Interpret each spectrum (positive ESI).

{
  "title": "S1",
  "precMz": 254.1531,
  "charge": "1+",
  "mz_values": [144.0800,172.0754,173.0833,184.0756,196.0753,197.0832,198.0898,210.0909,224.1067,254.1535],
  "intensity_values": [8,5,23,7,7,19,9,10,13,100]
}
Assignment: Level 4: C17H19NO | [M+H]+. tR 526 s.
Fragment ions: 254.1535 = C17H20NO+ precursor | 224.1067 = C15H14NO+ loss of C2H6 | 210.0909 = C14H12NO+ loss of C3H8 | 197.0832 = C13H11NO+• | 196.0753 = C13H10NO+ loss of C4H10 | 184.0756 = C12H10NO+ loss of C5H10 | 173.0833 = C11H11NO+• | 172.0754 = C11H10NO+ loss of C6H10 | 144.0800 = C10H10N+

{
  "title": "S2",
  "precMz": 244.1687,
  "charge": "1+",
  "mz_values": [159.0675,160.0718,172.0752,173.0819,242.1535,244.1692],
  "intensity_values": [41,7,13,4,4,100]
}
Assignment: C16H21NO, seen as [M+H]+; assigned to HHQ, CCCCCCCc1cc(=O)c2ccccc2[nH]1. Likely class: Quinolines and derivatives. Confidence 1.00. tR 527 s.
Possible structures for C16H21NO [M+H]+ (probability): HHQ, CCCCCCCc1cc(=O)c2ccccc2[nH]1, p=1.00 | none of these, p=0.00
Fragment ions: 244.1692 = C16H22NO+ precursor | 172.0752 = C11H10NO+ (piece *CCc1cc(=O)c2ccccc2[nH]1) | 159.0675 = C10H9NO+•

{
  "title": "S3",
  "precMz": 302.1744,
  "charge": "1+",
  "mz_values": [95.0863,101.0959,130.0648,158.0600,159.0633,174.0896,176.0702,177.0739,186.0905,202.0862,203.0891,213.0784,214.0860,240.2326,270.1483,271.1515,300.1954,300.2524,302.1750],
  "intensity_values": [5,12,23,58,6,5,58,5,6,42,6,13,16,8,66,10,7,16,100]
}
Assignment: Ion formula C18H24NO3+; adduct and structure open. Confidence 0.94. tR 537 s.
Fragment ions: 302.1750 = C18H24NO3+ precursor | 270.1483 = C17H20NO2+ loss of CH4O | 214.0860 = C13H12NO2+ loss of C5H12O | 213.0784 = C13H11NO2+• | 202.0862 = C12H12NO2+ | 186.0905 = C12H12NO+ | 176.0702 = C10H10NO2+ | 158.0600 = C10H8NO+ | 130.0648 = C9H8N+ | 101.0959 = C6H13O+ | 95.0863 = C7H11+

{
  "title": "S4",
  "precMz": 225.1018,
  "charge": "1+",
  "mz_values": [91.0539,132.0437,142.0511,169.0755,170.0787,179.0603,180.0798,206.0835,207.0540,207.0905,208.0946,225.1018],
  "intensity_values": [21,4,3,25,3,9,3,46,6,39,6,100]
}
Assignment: Ion formula C14H13N2O+; adduct and structure open. Confidence 1.00. tR 537 s.
Fragment ions: 225.1018 = C14H13N2O+ precursor | 207.0905 = C14H11N2+ loss of H2O | 206.0835 = C14H10N2+• | 180.0798 = C13H10N+ loss of CH3NO | 179.0603 = C12H7N2+ loss of C2H6O | 169.0755 = C11H9N2+ loss of C3H4O | 132.0437 = C8H6NO+ loss of C6H7N | 91.0539 = C7H7+

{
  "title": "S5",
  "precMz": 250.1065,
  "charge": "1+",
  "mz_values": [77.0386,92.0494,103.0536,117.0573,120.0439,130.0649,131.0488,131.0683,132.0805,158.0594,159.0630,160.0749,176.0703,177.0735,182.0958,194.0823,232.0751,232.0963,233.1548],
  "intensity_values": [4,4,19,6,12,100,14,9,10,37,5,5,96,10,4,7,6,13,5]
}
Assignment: Likely formula C13H15NO4 ([M+H]+, ion C13H16NO4+). Confidence 0.93. tR 541 s.
Fragment ions: 232.0963 = C13H14NO3+ loss of H2O | 176.0703 = C10H10NO2+ loss of C3H6O2 | 160.0749 = C10H10NO+ loss of C3H6O3 | 158.0594 = C10H8NO+ loss of C3H8O3 | 132.0805 = C9H10N+ | 131.0488 = C9H7O+ | 130.0649 = C9H8N+ | 120.0439 = C7H6NO+ | 103.0536 = C8H7+

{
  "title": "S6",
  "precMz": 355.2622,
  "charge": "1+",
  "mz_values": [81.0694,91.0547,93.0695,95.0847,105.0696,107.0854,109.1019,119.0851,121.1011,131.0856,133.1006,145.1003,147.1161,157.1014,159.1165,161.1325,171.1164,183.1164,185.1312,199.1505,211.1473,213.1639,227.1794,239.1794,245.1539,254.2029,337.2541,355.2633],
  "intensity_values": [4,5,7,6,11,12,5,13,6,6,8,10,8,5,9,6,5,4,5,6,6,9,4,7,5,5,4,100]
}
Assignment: Ion formula C24H35O2+; adduct and structure open. Likely class: Steroids and steroid derivatives. Confidence 1.00. tR 544 s.
Fragment ions: 355.2633 = C24H35O2+ precursor | 337.2541 = C24H33O+ loss of H2O | 254.2029 = C19H26+• | 245.1539 = C16H21O2+ | 239.1794 = C18H23+ | 227.1794 = C17H23+ | 213.1639 = C16H21+ | 211.1473 = C16H19+ | 183.1164 = C14H15+ | 171.1164 = C13H15+ | 161.1325 = C12H17+ | 159.1165 = C12H15+ | 157.1014 = C12H13+ | 147.1161 = C11H15+ | 145.1003 = C11H13+ | 133.1006 = C10H13+ | 131.0856 = C10H11+ | 121.1011 = C9H13+ | 119.0851 = C9H11+ | 109.1019 = C8H13+ | 107.0854 = C8H11+ | 105.0696 = C8H9+ | 95.0847 = C7H11+ | 93.0695 = C7H9+ | 91.0547 = C7H7+ | 81.0694 = C6H9+

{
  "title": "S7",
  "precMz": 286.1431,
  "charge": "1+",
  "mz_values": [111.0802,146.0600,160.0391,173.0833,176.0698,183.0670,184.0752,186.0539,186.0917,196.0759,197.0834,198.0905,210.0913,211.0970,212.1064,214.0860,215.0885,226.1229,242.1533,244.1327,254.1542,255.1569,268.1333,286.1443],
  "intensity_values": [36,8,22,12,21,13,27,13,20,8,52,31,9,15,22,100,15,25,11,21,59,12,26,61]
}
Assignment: Ion formula C17H20NO3+; adduct and structure open. Confidence 0.97. tR 546 s.
Fragment ions: 286.1443 = C17H20NO3+ precursor | 268.1333 = C17H18NO2+ loss of H2O | 244.1327 = C15H18NO2+ loss of C2H2O | 242.1533 = C16H20NO+ loss of CO2 | 226.1229 = C15H16NO+ loss of C2H4O2 | 214.0860 = C13H12NO2+ loss of C4H8O | 212.1064 = C14H14NO+ loss of C3H6O2 | 210.0913 = C14H12NO+ loss of C3H8O2 | 198.0905 = C13H12NO+ loss of C4H8O2 | 197.0834 = C13H11NO+• | 196.0759 = C13H10NO+ loss of C4H10O2 | 186.0917 = C12H12NO+ | 186.0539 = C11H8NO2+ | 184.0752 = C12H10NO+ | 183.0670 = C12H9NO+• | 176.0698 = C10H10NO2+ | 173.0833 = C11H11NO+• | 160.0391 = C9H6NO2+ | 146.0600 = C9H8NO+ | 111.0802 = C7H11O+

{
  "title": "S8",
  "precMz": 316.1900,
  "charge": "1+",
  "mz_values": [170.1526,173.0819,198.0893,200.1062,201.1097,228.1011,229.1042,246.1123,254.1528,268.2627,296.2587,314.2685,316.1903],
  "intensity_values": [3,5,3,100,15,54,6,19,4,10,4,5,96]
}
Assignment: Ion formula C19H26NO3+; adduct and structure open. Confidence 0.99. tR 547 s.
Fragment ions: 316.1903 = C19H26NO3+ precursor | 254.1528 = C17H20NO+ loss of C2H6O2 | 246.1123 = C14H16NO3+ loss of C5H10 | 228.1011 = C14H14NO2+ loss of C5H12O | 200.1062 = C13H14NO+

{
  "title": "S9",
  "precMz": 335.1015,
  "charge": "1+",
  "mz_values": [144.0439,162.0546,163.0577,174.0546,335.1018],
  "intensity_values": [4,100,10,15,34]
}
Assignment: Likely formula C19H14N2O4 ([M+H]+, ion C19H15N2O4+). Confidence 0.98. tR 553 s.
Possible structures for C19H14N2O4 [M+H]+ (probability): O=c1[nH]c2ccccc2c(O)c1Cc1c(O)c2ccccc2[nH]c1=O, p=0.37 | none of these, p=0.63
Fragment ions: 335.1018 = C19H15N2O4+ precursor | 174.0546 = C10H8NO2+ | 162.0546 = C9H8NO2+ | 144.0439 = C9H6NO+

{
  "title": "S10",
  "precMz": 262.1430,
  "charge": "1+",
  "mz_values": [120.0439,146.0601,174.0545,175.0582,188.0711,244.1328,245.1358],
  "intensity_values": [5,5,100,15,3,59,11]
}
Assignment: Likely formula C15H19NO3 ([M+H]+, ion C15H20NO3+). Confidence 0.73. tR 556 s.
Possible structures for C15H19NO3 [M+H]+ (probability): 2-(2-hydroxy-4-methylpentyl)-5-methylisoindole-1,3-dione, Cc1ccc2c(c1)C(=O)N(CC(O)CC(C)C)C2=O, p=0.09 | 4'-hydroxy-6'-propylspiro[1H-indole-3,2'-oxane]-2-one, CCCC1CC(O)CC2(O1)C(=O)Nc1ccccc12, p=0.05 | none of these, p=0.86
Fragment ions: 244.1328 = C15H18NO2+ loss of H2O | 174.0545 = C10H8NO2+ loss of C5H12O | 146.0601 = C9H8NO+ | 120.0439 = C7H6NO+

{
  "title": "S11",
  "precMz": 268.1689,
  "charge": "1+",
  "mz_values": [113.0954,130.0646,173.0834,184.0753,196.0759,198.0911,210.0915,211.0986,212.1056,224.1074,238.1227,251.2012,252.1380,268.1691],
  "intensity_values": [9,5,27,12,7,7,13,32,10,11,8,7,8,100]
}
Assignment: Level 4: C18H21NO | [M+H]+. tR 556 s.
Fragment ions: 268.1691 = C18H22NO+ precursor | 252.1380 = C17H18NO+ loss of CH4 | 238.1227 = C16H16NO+ loss of C2H6 | 224.1074 = C15H14NO+ loss of C3H8 | 212.1056 = C14H14NO+ loss of C4H8 | 211.0986 = C14H13NO+• | 210.0915 = C14H12NO+ loss of C4H10 | 198.0911 = C13H12NO+ loss of C5H10 | 196.0759 = C13H10NO+ loss of C5H12 | 184.0753 = C12H10NO+ loss of C6H12 | 173.0834 = C11H11NO+• | 130.0646 = C9H8N+ | 113.0954 = C7H13O+

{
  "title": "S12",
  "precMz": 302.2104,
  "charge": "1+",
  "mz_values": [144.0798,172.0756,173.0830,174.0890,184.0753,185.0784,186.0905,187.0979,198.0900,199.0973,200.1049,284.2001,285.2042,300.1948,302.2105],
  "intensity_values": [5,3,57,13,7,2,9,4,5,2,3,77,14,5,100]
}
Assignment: Likely formula C19H27NO2 ([M+H]+, ion C19H28NO2+). Likely class: Quinolines and derivatives. Confidence 1.00. tR 559 s.
Possible structures for C19H27NO2 [M+H]+ (probability): CCCCCCCCCc1c(C)c(O)c2ccccc2[n+]1[O-], p=0.26 | Cc1c(CCCCCCCCCO)[nH]c2ccccc2c1=O (in silico), p=0.04 | none of these, p=0.70
Fragment ions: 302.2105 = C19H28NO2+ precursor | 284.2001 = C19H26NO+ loss of H2O | 186.0905 = C12H12NO+ | 173.0830 = C11H11NO+• | 172.0756 = C11H10NO+ | 144.0798 = C10H10N+

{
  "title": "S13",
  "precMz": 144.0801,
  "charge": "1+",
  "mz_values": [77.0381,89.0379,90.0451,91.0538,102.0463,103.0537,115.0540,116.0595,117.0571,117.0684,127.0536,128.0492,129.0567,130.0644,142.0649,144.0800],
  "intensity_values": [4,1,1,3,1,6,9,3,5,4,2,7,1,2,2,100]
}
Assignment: Ion formula C10H10N+; adduct and structure open. Likely class: Indoles and derivatives. Confidence 1.00. tR 562 s.
Fragment ions: 144.0800 = C10H10N+ precursor | 130.0644 = C9H8N+ loss of CH2 | 129.0567 = C9H7N+• | 128.0492 = C9H6N+ loss of CH4 | 127.0536 = C10H7+ loss of NH3 | 117.0571 = C8H7N+• | 115.0540 = C9H7+ loss of CH3N | 103.0537 = C8H7+ loss of C2H3N | 102.0463 = C8H6+• | 91.0538 = C7H7+ loss of C3H3N | 89.0379 = C7H5+ loss of C3H5N | 77.0381 = C6H5+ loss of C4H5N

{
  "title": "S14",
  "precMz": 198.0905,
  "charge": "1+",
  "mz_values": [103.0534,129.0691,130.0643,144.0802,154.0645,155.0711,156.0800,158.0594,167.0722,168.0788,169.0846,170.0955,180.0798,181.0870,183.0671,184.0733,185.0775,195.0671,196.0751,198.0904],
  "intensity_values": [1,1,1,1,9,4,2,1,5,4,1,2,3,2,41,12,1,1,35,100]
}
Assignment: Ion formula C13H12NO+; adduct and structure open. Confidence 1.00. tR 562 s.
Fragment ions: 198.0904 = C13H12NO+ precursor | 183.0671 = C12H9NO+• | 180.0798 = C13H10N+ loss of H2O | 170.0955 = C12H12N+ loss of CO | 167.0722 = C12H9N+• | 156.0800 = C11H10N+ loss of C2H2O | 154.0645 = C11H8N+ loss of C2H4O

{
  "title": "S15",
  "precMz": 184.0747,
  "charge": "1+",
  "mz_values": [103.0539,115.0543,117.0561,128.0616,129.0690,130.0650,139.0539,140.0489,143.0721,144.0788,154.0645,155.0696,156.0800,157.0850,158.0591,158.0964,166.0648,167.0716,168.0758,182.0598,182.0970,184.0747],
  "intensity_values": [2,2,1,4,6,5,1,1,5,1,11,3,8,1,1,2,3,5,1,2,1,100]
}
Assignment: Ion formula C12H10NO+; adduct and structure open. Confidence 1.00. tR 563 s.
Fragment ions: 184.0747 = C12H10NO+ precursor | 166.0648 = C12H8N+ loss of H2O | 158.0591 = C10H8NO+ loss of C2H2 | 156.0800 = C11H10N+ loss of CO | 154.0645 = C11H8N+ loss of CH2O | 143.0721 = C10H9N+• | 140.0489 = C10H6N+ loss of C2H4O | 139.0539 = C11H7+ loss of CH3NO | 130.0650 = C9H8N+ loss of C3H2O | 129.0690 = C10H9+ loss of C2HNO | 128.0616 = C10H8+• | 115.0543 = C9H7+ loss of C3H3NO | 103.0539 = C8H7+ loss of C4H3NO

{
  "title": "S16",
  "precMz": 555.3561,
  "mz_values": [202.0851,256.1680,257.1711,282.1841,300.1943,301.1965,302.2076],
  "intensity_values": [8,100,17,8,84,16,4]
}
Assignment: No confident match or formula. tR 566 s.

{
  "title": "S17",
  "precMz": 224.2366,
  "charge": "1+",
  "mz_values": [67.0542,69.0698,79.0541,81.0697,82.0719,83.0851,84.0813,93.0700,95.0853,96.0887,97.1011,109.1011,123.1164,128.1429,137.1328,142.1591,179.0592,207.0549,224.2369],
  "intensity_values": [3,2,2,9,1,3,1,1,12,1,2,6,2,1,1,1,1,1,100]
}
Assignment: Ion formula C15H30N+; adduct and structure open. Confidence 1.00. tR 582 s.
Fragment ions: 224.2369 = C15H30N+ precursor | 142.1591 = C9H20N+ loss of C6H10 | 137.1328 = C10H17+ loss of C5H13N | 128.1429 = C8H18N+ loss of C7H12 | 123.1164 = C9H15+ | 109.1011 = C8H13+ | 97.1011 = C7H13+ | 95.0853 = C7H11+ | 93.0700 = C7H9+ | 84.0813 = C5H10N+ | 83.0851 = C6H11+ | 81.0697 = C6H9+ | 79.0541 = C6H7+ | 69.0698 = C5H9+ | 67.0542 = C5H7+

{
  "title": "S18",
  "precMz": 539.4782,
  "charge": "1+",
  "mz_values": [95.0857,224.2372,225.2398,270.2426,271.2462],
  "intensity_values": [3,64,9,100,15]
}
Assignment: Ion formula C32H63N2O4+; adduct and structure open. Confidence 1.00. tR 583 s.
Fragment ions: 270.2426 = C16H32NO2+ | 224.2372 = C15H30N+

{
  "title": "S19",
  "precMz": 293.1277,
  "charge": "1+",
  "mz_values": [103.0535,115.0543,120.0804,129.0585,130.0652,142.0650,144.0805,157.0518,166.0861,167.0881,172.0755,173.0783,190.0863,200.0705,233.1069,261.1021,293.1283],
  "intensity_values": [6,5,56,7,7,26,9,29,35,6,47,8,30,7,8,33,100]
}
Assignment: Likely formula C18H16N2O2 ([M+H]+, ion C18H17N2O2+). Confidence 0.97. tR 584 s.
Fragment ions: 293.1283 = C18H17N2O2+ precursor | 261.1021 = C17H13N2O+ loss of CH4O | 233.1069 = C16H13N2+ loss of C2H4O2 | 200.0705 = C12H10NO2+ loss of C6H7N | 190.0863 = C11H12NO2+ | 172.0755 = C11H10NO+ | 166.0861 = C9H12NO2+ | 157.0518 = C10H7NO+• | 144.0805 = C10H10N+ | 142.0650 = C10H8N+ | 130.0652 = C9H8N+ | 120.0804 = C8H10N+ | 115.0543 = C9H7+ | 103.0535 = C8H7+

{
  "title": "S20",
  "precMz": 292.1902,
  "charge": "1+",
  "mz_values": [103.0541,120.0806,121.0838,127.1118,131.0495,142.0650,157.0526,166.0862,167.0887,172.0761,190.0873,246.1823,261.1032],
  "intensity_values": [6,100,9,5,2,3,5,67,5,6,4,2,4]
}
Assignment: Level 2: Phe-C8:0 | C17H25NO3 | [M+H]+ | CCCCCCCC(=O)NC(Cc1ccccc1)C(=O)O. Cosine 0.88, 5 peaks. tR 587 s.
Fragment ions: 166.0862 = C9H12NO2+ (piece *NC(Cc1ccccc1)C(=O)O) | 131.0495 = C9H7O+ | 127.1118 = C8H15O+ (piece *C(=O)CCCCCCC) | 120.0806 = C8H10N+ phenylalanine immonium | 103.0541 = C8H7+

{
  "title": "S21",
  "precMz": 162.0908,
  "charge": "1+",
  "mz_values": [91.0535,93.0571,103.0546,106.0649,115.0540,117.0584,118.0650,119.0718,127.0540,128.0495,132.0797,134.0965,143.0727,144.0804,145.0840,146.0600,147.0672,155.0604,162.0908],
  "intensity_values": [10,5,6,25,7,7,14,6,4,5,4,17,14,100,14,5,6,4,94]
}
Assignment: Likely formula C10H11NO ([M+H]+, ion C10H12NO+). Confidence 0.99. tR 592 s.
Possible structures for C10H11NO [M+H]+ (probability): Dereplicator Identification - Pediculine, CC1C=C(CO)c2ccncc21, p=0.15 | 3-methyl-3,4-dihydro-1H-quinolin-2-one, CC1Cc2ccccc2NC1=O, p=0.03 | none of these, p=0.82
Fragment ions: 162.0908 = C10H12NO+ precursor | 146.0600 = C9H8NO+ loss of CH4 | 144.0804 = C10H10N+ loss of H2O | 143.0727 = C10H9N+• | 134.0965 = C9H12N+ loss of CO | 128.0495 = C9H6N+ loss of CH6O | 118.0650 = C8H8N+ loss of C2H4O | 115.0540 = C9H7+ loss of CH5NO | 106.0649 = C7H8N+ loss of C3H4O | 103.0546 = C8H7+ loss of C2H5NO | 91.0535 = C7H7+ loss of C3H5NO

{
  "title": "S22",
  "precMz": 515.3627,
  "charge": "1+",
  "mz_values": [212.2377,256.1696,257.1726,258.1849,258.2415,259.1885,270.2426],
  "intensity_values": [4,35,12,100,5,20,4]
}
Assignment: Ion formula C34H47N2O2+; adduct and structure open. Confidence 0.99. tR 597 s.
Fragment ions: 270.2426 = C16H32NO2+ | 258.2415 = C15H32NO2+ | 258.1849 = C17H24NO+ | 256.1696 = C17H22NO+ | 212.2377 = C14H30N+

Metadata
Organism or sample type: Burkholderia
Acquired on: impact
Preparation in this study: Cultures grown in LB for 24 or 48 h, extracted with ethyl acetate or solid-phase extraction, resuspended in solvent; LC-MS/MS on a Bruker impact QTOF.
Medium: LB
Time: 48 h
Extract: ethyl acetate
Study: Burkholderia trimethoprim LB
